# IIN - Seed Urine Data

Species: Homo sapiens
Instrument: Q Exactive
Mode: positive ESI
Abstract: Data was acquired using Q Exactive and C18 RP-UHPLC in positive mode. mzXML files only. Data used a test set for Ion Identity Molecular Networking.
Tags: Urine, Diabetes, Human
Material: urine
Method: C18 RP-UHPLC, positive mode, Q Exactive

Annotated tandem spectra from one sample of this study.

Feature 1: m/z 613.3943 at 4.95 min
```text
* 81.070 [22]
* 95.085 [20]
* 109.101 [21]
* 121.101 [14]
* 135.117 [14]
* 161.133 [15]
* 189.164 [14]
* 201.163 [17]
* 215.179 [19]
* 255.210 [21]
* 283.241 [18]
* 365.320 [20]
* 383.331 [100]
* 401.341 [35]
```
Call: Ion C33H57O10+, likely [M+H]+ of C33H56O10; structure open.
Peak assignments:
- 81.070 = C6H9+
- 95.085 = C7H11+
- 109.101 = C8H13+
- 121.101 = C9H13+
- 135.117 = C10H15+
- 161.133 = C12H17+
- 189.164 = C14H21+
- 201.163 = C15H21+
- 215.179 = C16H23+
- 255.210 = C19H27+
- 283.241 = C21H31+
- 383.331 = C27H43O+
- 401.341 = C27H45O2+

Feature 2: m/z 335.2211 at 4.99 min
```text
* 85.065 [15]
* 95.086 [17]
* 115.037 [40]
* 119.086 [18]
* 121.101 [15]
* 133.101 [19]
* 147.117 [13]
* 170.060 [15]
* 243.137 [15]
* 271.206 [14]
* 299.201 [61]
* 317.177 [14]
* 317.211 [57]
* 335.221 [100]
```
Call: Composition C20H31O4+; not identified further.
Peak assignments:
- 85.065 = C5H9O+
- 95.086 = C7H11+
- 119.086 = C9H11+
- 121.101 = C9H13+
- 133.101 = C10H13+
- 147.117 = C11H15+
- 271.206 = C19H27O+
- 299.201 = C20H27O2+
- 317.211 = C20H29O3+
- 335.221 = C20H31O4+ (precursor)

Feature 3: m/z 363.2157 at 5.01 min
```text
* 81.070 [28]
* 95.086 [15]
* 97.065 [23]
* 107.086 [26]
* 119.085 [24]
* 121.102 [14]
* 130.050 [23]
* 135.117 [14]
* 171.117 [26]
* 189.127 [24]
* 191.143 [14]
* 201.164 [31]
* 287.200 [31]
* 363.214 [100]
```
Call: No confident match or formula.

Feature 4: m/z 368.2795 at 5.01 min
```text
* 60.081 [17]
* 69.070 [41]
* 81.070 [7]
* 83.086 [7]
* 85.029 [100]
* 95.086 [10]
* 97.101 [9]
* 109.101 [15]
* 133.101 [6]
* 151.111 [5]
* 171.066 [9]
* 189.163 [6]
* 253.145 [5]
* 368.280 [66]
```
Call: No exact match. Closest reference: CAR 18:2 ([M+H]+ 424.3421), shifted by -56.0626 (-C4H8). Ion C21H38NO4+, neutral C21H37NO4. The scaffold is a hypothesis.
Peak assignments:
- 60.081 = C3H10N+
- 69.070 = C5H9+
- 81.070 = C6H9+
- 83.086 = C6H11+
- 85.029 = C4H5O2+
- 95.086 = C7H11+
- 97.101 = C7H13+
- 109.101 = C8H13+
- 189.163 = C14H21+
- 368.280 = C21H38NO4+ (precursor)

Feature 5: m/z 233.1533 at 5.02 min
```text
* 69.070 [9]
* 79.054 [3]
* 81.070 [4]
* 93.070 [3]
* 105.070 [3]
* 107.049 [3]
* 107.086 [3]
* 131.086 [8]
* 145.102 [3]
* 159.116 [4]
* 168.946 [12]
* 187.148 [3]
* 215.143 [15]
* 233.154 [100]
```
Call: Composition C15H21O2+; not identified further.
Structure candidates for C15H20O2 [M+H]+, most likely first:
- 0.17 Isovelleral, CC1(C)CC2C=C(C=O)C3(C=O)CC3(C)C2C1
- 0.05 C=C1C(=O)OC2CC3(C)CCCC(=C)C3CC12
- 0.78 not listed
Peak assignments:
- 69.070 = C5H9+
- 79.054 = C6H7+
- 81.070 = C6H9+
- 93.070 = C7H9+
- 105.070 = C8H9+
- 107.049 = C7H7O+
- 107.086 = C8H11+
- 131.086 = C10H11+
- 145.102 = C11H13+
- 159.116 = C12H15+
- 187.148 = C14H19+
- 215.143 = C15H19O+
- 233.154 = C15H21O2+ (precursor)

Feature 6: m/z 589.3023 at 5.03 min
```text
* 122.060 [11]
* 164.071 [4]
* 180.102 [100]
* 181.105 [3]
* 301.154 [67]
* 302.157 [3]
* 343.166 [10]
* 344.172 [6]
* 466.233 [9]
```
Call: Ion C33H41N4O6+, likely [M+H]+ of C33H40N4O6; structure open.
Structure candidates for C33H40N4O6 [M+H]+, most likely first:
- 0.23 C=CC1=C(C)C(Cc2[nH]c(Cc3[nH]c(CC4NC(=O)C(C)=C4C=C)c(C)c3CCC(=O)O)c(CCC(=O)O)c2C)NC1=O
- 0.03 CCC1=C(C)C(=O)NC1=Cc1[nH]c(Cc2[nH]c(C=C3NC(=O)C(C)=C3CC)c(C)c2CCC(=O)O)c(CCC(=O)O)c1C
- 0.03 C=CC1=C(C)C(Cc2[nH]c(Cc3[nH]c(CC4NC(=O)C(C=C)=C4C)c(C)c3CCC(=O)O)c(CCC(=O)O)c2C)NC1=O (in silico)
- 0.71 not listed
Peak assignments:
- 122.060 = C7H8NO+
- 164.071 = C9H10NO2+
- 180.102 = C10H14NO2+
- 301.154 = C17H21N2O3+
- 343.166 = C19H23N2O4+
- 466.233 = C26H32N3O5+

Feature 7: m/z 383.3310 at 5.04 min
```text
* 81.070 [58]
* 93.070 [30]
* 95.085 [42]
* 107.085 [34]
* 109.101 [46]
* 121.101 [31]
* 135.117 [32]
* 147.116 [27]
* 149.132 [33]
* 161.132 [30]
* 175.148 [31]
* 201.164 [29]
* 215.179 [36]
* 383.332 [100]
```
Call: Composition C27H43O+; not identified further. Likely class: Steroids and steroid derivatives.
Peak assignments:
- 81.070 = C6H9+
- 93.070 = C7H9+
- 95.085 = C7H11+
- 107.085 = C8H11+
- 109.101 = C8H13+
- 121.101 = C9H13+
- 135.117 = C10H15+
- 147.116 = C11H15+
- 149.132 = C11H17+
- 161.132 = C12H17+
- 175.148 = C13H19+
- 201.164 = C15H21+
- 215.179 = C16H23+
- 383.332 = C27H43O+ (precursor)

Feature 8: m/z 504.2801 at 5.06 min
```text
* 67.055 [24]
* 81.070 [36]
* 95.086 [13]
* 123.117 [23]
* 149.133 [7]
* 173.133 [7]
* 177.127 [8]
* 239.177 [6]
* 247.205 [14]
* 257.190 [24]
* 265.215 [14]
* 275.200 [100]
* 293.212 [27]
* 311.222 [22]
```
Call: Ion C24H42NO10+, likely [M+NH4]+ of C24H38O10; structure open.
Peak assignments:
- 67.055 = C5H7+
- 81.070 = C6H9+
- 95.086 = C7H11+
- 123.117 = C9H15+
- 149.133 = C11H17+
- 173.133 = C13H17+
- 177.127 = C12H17O+
- 247.205 = C17H27O+
- 257.190 = C18H25O+
- 265.215 = C17H29O2+
- 275.200 = C18H27O2+
- 293.212 = C18H29O3+
- 311.222 = C18H31O4+

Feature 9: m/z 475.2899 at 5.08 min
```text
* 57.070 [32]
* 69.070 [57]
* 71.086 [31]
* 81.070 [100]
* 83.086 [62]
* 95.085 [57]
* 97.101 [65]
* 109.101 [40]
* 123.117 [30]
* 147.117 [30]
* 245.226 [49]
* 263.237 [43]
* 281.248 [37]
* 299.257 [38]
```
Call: Composition C24H43O9+; not identified further.
Peak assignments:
- 57.070 = C4H9+
- 69.070 = C5H9+
- 71.086 = C5H11+
- 81.070 = C6H9+
- 83.086 = C6H11+
- 95.085 = C7H11+
- 97.101 = C7H13+
- 109.101 = C8H13+
- 123.117 = C9H15+
- 147.117 = C11H15+
- 245.226 = C18H29+
- 263.237 = C18H31O+
- 281.248 = C18H33O2+
- 299.257 = C18H35O3+

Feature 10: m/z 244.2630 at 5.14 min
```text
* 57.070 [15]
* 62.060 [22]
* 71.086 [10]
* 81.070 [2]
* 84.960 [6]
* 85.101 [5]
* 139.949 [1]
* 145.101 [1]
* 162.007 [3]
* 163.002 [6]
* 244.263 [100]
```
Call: Ion C15H34NO+, likely [M+H]+ of C15H33NO; structure open.
Structure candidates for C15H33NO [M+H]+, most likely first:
- 0.15 2-(tridecan-2-ylamino)ethanol, CCCCCCCCCCCC(C)NCCO
- 0.85 not listed
Peak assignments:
- 57.070 = C4H9+
- 62.060 = C2H8NO+
- 71.086 = C5H11+
- 81.070 = C6H9+
- 85.101 = C6H13+
- 244.263 = C15H34NO+ (precursor)

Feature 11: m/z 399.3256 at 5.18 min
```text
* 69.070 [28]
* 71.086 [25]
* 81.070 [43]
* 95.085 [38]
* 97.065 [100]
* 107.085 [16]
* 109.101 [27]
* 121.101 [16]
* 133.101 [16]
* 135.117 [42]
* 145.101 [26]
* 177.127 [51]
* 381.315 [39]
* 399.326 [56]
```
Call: Composition C27H43O2+; not identified further.
Peak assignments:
- 69.070 = C5H9+
- 71.086 = C5H11+
- 81.070 = C6H9+
- 95.085 = C7H11+
- 97.065 = C6H9O+
- 107.085 = C8H11+
- 109.101 = C8H13+
- 121.101 = C9H13+
- 133.101 = C10H13+
- 135.117 = C10H15+
- 145.101 = C11H13+
- 177.127 = C12H17O+
- 381.315 = C27H41O+
- 399.326 = C27H43O2+ (precursor)

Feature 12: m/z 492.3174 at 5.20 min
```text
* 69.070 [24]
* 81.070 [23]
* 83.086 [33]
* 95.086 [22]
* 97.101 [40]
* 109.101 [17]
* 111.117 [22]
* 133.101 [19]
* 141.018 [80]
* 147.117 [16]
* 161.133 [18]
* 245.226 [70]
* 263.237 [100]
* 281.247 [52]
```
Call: Ion C24H46NO9+, likely [M+NH4]+ of C24H42O9; structure open.
Structure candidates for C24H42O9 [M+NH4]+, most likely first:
- 0.08 CCCCCCC(CC=CCCCCCCCC(=O)O)OC1OC(C(=O)O)C(O)C(O)C1O (in silico)
- 0.03 CCCCCCCCC=CC(CCCCCCC(=O)O)OC1OC(C(=O)O)C(O)C(O)C1O (in silico)
- 0.89 not listed
Peak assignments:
- 69.070 = C5H9+
- 81.070 = C6H9+
- 83.086 = C6H11+
- 95.086 = C7H11+
- 97.101 = C7H13+
- 109.101 = C8H13+
- 111.117 = C8H15+
- 133.101 = C10H13+
- 141.018 = C6H5O4+
- 147.117 = C11H15+
- 161.133 = C12H17+
- 245.226 = C18H29+
- 263.237 = C18H31O+
- 281.247 = C18H33O2+

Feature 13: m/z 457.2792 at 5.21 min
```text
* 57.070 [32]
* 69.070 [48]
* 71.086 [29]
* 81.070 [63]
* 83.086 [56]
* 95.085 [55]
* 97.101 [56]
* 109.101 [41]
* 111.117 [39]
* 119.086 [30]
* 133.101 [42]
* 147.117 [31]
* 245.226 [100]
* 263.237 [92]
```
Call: Composition C24H41O8+; not identified further.
Peak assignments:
- 57.070 = C4H9+
- 69.070 = C5H9+
- 71.086 = C5H11+
- 81.070 = C6H9+
- 83.086 = C6H11+
- 95.085 = C7H11+
- 97.101 = C7H13+
- 109.101 = C8H13+
- 111.117 = C8H15+
- 119.086 = C9H11+
- 133.101 = C10H13+
- 147.117 = C11H15+
- 245.226 = C18H29+
- 263.237 = C18H31O+

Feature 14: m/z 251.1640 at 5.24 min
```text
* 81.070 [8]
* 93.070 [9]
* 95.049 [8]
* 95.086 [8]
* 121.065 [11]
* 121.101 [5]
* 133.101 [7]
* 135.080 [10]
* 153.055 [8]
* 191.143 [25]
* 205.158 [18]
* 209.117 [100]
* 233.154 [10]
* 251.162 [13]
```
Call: Composition C15H23O3+; not identified further.
Peak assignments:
- 81.070 = C6H9+
- 93.070 = C7H9+
- 95.049 = C6H7O+
- 95.086 = C7H11+
- 121.065 = C8H9O+
- 121.101 = C9H13+
- 133.101 = C10H13+
- 135.080 = C9H11O+
- 153.055 = C8H9O3+
- 191.143 = C13H19O+
- 205.158 = C14H21O+
- 209.117 = C12H17O3+
- 233.154 = C15H21O2+
- 251.162 = C15H23O3+ (precursor)

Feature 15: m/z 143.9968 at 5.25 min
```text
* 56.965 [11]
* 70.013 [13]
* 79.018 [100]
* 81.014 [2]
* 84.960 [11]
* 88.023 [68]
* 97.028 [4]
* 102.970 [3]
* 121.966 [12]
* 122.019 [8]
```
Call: No annotation.

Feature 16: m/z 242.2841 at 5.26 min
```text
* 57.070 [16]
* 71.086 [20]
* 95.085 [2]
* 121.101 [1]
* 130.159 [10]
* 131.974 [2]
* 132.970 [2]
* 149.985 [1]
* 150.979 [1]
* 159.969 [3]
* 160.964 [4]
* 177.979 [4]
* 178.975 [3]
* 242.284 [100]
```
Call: Composition C16H36N+; not identified further. Likely class: Organonitrogen compounds.
Peak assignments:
- 57.070 = C4H9+
- 71.086 = C5H11+
- 130.159 = C8H20N+
- 242.284 = C16H36N+ (precursor)

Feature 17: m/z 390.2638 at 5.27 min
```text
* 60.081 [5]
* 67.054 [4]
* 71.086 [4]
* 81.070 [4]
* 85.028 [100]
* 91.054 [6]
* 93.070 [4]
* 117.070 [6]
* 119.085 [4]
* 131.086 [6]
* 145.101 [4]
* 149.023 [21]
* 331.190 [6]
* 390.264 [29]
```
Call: Composition C23H36NO4+; not identified further. Likely class: Fatty Acyls.
Peak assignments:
- 60.081 = C3H10N+
- 67.054 = C5H7+
- 85.028 = C4H5O2+
- 91.054 = C7H7+
- 93.070 = C7H9+
- 117.070 = C9H9+
- 119.085 = C9H11+
- 131.086 = C10H11+
- 149.023 = C8H5O3+
- 331.190 = C20H27O4+
- 390.264 = C23H36NO4+ (precursor)

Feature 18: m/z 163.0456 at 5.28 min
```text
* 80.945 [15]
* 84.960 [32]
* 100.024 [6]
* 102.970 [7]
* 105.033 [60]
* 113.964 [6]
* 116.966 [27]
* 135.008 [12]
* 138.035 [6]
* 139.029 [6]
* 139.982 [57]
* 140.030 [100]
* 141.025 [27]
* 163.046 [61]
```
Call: Not annotated.

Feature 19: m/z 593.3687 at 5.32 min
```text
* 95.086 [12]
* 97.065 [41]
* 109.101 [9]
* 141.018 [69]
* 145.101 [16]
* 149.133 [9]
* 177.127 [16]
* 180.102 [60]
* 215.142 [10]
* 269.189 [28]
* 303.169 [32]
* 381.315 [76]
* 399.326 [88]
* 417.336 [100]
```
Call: Ion C33H53O9+, likely [M+H]+ of C33H52O9; structure open. Likely class: Steroids and steroid derivatives.
Peak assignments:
- 95.086 = C7H11+
- 97.065 = C6H9O+
- 109.101 = C8H13+
- 141.018 = C6H5O4+
- 145.101 = C11H13+
- 149.133 = C11H17+
- 177.127 = C12H17O+
- 269.189 = C19H25O+
- 381.315 = C27H41O+
- 399.326 = C27H43O2+
- 417.336 = C27H45O3+

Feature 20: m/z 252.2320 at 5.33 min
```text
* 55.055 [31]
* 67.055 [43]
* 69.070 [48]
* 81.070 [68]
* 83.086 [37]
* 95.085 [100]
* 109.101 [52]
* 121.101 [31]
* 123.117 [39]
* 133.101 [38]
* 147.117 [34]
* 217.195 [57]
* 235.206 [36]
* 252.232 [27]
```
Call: Composition C16H30NO+; not identified further.
Peak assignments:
- 55.055 = C4H7+
- 67.055 = C5H7+
- 69.070 = C5H9+
- 81.070 = C6H9+
- 83.086 = C6H11+
- 95.085 = C7H11+
- 109.101 = C8H13+
- 121.101 = C9H13+
- 123.117 = C9H15+
- 133.101 = C10H13+
- 217.195 = C16H25+
- 235.206 = C16H27O+
- 252.232 = C16H30NO+ (precursor)
